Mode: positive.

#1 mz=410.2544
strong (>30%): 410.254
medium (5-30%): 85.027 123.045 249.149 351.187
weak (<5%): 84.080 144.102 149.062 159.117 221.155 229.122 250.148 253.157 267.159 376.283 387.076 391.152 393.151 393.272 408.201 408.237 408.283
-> [M+H]+ of CAR 15:4;O2, C22H35NO6 (rule-based lipid annotation). RT 239 s.
Fragment ions: m/z 410.254 C22H36NO6+ precursor; m/z 267.159 C15H23O4+; m/z 249.149 C15H21O3+; m/z 221.155 C14H21O2+; m/z 159.117 C12H15+; m/z 144.102 C7H14NO2+; m/z 123.045 C7H7O2+; m/z 85.027 C4H5O2+; m/z 84.080 C5H10N+

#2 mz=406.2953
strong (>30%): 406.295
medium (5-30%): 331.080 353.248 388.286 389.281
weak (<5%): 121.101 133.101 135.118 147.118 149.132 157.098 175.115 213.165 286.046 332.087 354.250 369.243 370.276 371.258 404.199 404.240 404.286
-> Composition C24H40NO4+; not identified further. RT 247 s.
Ranked candidates for C24H39NO4 [M+H]+: CC(CCC(=O)O)C1CCC2C3NC(=O)CC4CC(O)CCC4(C)C3CCC12C 0.10; CC(CCC(=O)O)C1CCC2C3C(O)CC4CC(N)CCC4(C)C3CC(=O)C12C 0.08; CC(CCC(=O)O)C1CCC2C3CCC4CC(O)CCC4(C)C3CC(=O)NC12C 0.07; CC(CCC(=O)O)C1(N)CCC2C3C(=O)CC4CC(O)CCC4(C)C3CCC21C 0.07; CC(CCC(=O)O)C1CCC2C3C(=NO)CC4CC(O)CCC4(C)C3CCC12C 0.05; something else 0.63
Fragment ions: m/z 406.295 C24H40NO4+ precursor; m/z 388.286 C24H38NO3+; m/z 371.258 C24H35O3+; m/z 370.276 C24H36NO2+; m/z 353.248 C24H33O2+; m/z 213.165 C16H21+; m/z 149.132 C11H17+; m/z 147.118 C11H15+; m/z 133.101 C10H13+; m/z 121.101 C9H13+

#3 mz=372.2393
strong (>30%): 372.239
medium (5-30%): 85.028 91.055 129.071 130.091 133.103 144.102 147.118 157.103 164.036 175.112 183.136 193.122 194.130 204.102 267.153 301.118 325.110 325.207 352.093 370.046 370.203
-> acylcarnitine; CAR 12:2;O2; C19H33NO6; [M+H]+. RT 221 s.
Fragment ions: m/z 372.239 C19H34NO6+ precursor; m/z 204.102 C12H14NO2+; m/z 194.130 C12H18O2+•; m/z 193.122 C12H17O2+; m/z 175.112 C12H15O+; m/z 157.103 C12H13+; m/z 147.118 C11H15+; m/z 144.102 C7H14NO2+; m/z 129.071 C10H9+; m/z 91.055 C7H7+; m/z 85.028 C4H5O2+

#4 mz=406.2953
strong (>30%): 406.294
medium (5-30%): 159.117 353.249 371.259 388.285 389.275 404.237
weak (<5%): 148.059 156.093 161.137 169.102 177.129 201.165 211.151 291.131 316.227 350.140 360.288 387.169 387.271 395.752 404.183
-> Composition C24H40NO4+; not identified further. RT 246 s.
Ranked candidates: 3,12-Diketocholanic acid, CC(CCC(=O)O)C1CCC2C3CCC4CC(=O)CCC4(C)C3CC(=O)C12C as [M+NH4]+ 0.07; CC(CCC(=O)O)C1CCC2C3C(O)CC4CC(N)CCC4(C)C3CC(=O)C12C as [M+H]+ 0.04; 7alpha-hydroxy-3-oxochol-4-en-24-oate, CC(CCC(=O)O)C1CCC2C3C(O)CC4=CC(=O)CCC4(C)C3CCC12C as [M+NH4]+ 0.04; something else 0.85
Fragment ions: m/z 406.294 C24H40NO4+ precursor; m/z 388.285 C24H38NO3+; m/z 371.259 C24H35O3+; m/z 360.288 C23H38NO2+; m/z 353.249 C24H33O2+; m/z 316.227 C20H30NO2+; m/z 201.165 C15H21+; m/z 169.102 C13H13+; m/z 159.117 C12H15+; m/z 156.093 C12H12+•; m/z 148.059 C5H10NO4+

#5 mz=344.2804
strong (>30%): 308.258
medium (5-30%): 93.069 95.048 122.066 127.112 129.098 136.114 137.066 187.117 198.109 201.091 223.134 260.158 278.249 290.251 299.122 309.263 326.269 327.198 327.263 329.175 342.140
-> Composition C19H38NO4+; not identified further. RT 249 s.
Fragment ions: m/z 326.269 C19H36NO3+; m/z 308.258 C19H34NO2+; m/z 278.249 C18H32NO+; m/z 127.112 C8H15O+; m/z 95.048 C6H7O+

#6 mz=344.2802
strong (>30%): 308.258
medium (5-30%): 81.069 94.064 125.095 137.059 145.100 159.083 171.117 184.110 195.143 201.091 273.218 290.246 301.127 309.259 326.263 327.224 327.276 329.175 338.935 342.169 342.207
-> Composition C19H38NO4+; not identified further. RT 248 s.
Fragment ions: m/z 308.258 C19H34NO2+; m/z 290.246 C19H32NO+; m/z 171.117 C13H15+; m/z 137.059 C8H9O2+; m/z 125.095 C8H13O+; m/z 81.069 C6H9+

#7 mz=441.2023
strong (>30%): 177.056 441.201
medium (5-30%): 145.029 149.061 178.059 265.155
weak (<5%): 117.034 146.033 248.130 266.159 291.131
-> Diferuloyl putrescine, C24H28N2O6, [M+H]+, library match (level 2). SMILES COc1cc(C=CC(=O)NCCCCNC(=O)C=Cc2ccc(O)c(OC)c2)ccc1O. (Phenols). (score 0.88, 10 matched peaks). RT 231 s.
Fragment ions: m/z 441.201 C24H29N2O6+ precursor; m/z 265.155 C14H21N2O3+; m/z 177.056 C10H9O3+ feruloyl acylium; m/z 145.029 C9H5O2+; m/z 117.034 C8H5O+

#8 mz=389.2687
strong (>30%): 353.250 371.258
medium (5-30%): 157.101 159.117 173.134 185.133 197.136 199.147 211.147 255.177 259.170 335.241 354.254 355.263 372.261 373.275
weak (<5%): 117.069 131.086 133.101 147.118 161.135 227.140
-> Composition C24H37O4+; not identified further. Likely class: Steroids and steroid derivatives. RT 268 s.
Fragment ions: m/z 371.258 C24H35O3+; m/z 353.250 C24H33O2+; m/z 259.170 C17H23O2+; m/z 211.147 C16H19+; m/z 199.147 C15H19+; m/z 185.133 C14H17+; m/z 173.134 C13H17+; m/z 159.117 C12H15+; m/z 157.101 C12H13+; m/z 147.118 C11H15+; m/z 133.101 C10H13+; m/z 131.086 C10H11+; m/z 117.069 C9H9+

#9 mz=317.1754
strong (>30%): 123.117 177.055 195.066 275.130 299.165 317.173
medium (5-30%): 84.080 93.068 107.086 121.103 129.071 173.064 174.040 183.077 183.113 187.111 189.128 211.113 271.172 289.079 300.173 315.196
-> Formula only (level 4): C19H24O4, [M+H]+. RT 233 s.
Fragment ions: m/z 317.173 C19H25O4+ precursor; m/z 300.173 C19H24O3+•; m/z 299.165 C19H23O3+; m/z 275.130 C16H19O4+; m/z 211.113 C15H15O+; m/z 195.066 C10H11O4+; m/z 189.128 C13H17O+; m/z 187.111 C13H15O+; m/z 177.055 C10H9O3+; m/z 129.071 C10H9+; m/z 123.117 C9H15+; m/z 107.086 C8H11+

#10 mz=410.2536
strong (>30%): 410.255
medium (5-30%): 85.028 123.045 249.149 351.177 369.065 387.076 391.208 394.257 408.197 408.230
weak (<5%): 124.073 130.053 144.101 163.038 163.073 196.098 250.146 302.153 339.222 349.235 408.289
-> Fragments are those of a acylcarnitine. Mass fits CAR 15:4;O2, C22H35NO6, as [M+H]+. The places of the oxygens and of any double bond are not determined. RT 238 s.
Fragment ions: m/z 410.255 C22H36NO6+ precursor; m/z 349.235 C21H33O4+; m/z 339.222 C22H29NO2+•; m/z 250.146 C14H20NO3+; m/z 249.149 C15H21O3+; m/z 196.098 C10H14NO3+; m/z 163.038 C9H7O3+; m/z 144.101 C7H14NO2+; m/z 123.045 C7H7O2+; m/z 85.028 C4H5O2+

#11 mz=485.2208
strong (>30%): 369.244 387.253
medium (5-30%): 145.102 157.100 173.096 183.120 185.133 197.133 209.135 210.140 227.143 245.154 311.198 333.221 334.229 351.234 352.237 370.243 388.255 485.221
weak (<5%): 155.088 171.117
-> Composition C24H37O8S+; not identified further. Likely class: Steroids and steroid derivatives. RT 256 s.
Fragment ions: m/z 485.221 C24H37O8S+ precursor; m/z 387.253 C24H35O4+; m/z 369.244 C21H37O3S+; m/z 351.234 C21H35O2S+; m/z 245.154 C16H21O2+; m/z 227.143 C16H19O+; m/z 209.135 C13H21S+; m/z 197.133 C15H17+; m/z 185.133 C14H17+; m/z 183.120 C11H19S+; m/z 173.096 C12H13O+; m/z 171.117 C13H15+; m/z 157.100 C12H13+; m/z 145.102 C11H13+

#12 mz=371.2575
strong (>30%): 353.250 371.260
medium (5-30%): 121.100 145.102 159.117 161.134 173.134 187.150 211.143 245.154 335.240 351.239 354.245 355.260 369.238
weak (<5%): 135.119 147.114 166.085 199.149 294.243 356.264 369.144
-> Composition C24H35O3+; not identified further. RT 266 s.
Fragment ions: m/z 371.260 C24H35O3+ precursor; m/z 353.250 C24H33O2+; m/z 245.154 C16H21O2+; m/z 199.149 C15H19+; m/z 173.134 C13H17+; m/z 161.134 C12H17+; m/z 159.117 C12H15+; m/z 145.102 C11H13+; m/z 121.100 C9H13+

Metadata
Source: Mus musculus
Acquired on: maXis
Preparation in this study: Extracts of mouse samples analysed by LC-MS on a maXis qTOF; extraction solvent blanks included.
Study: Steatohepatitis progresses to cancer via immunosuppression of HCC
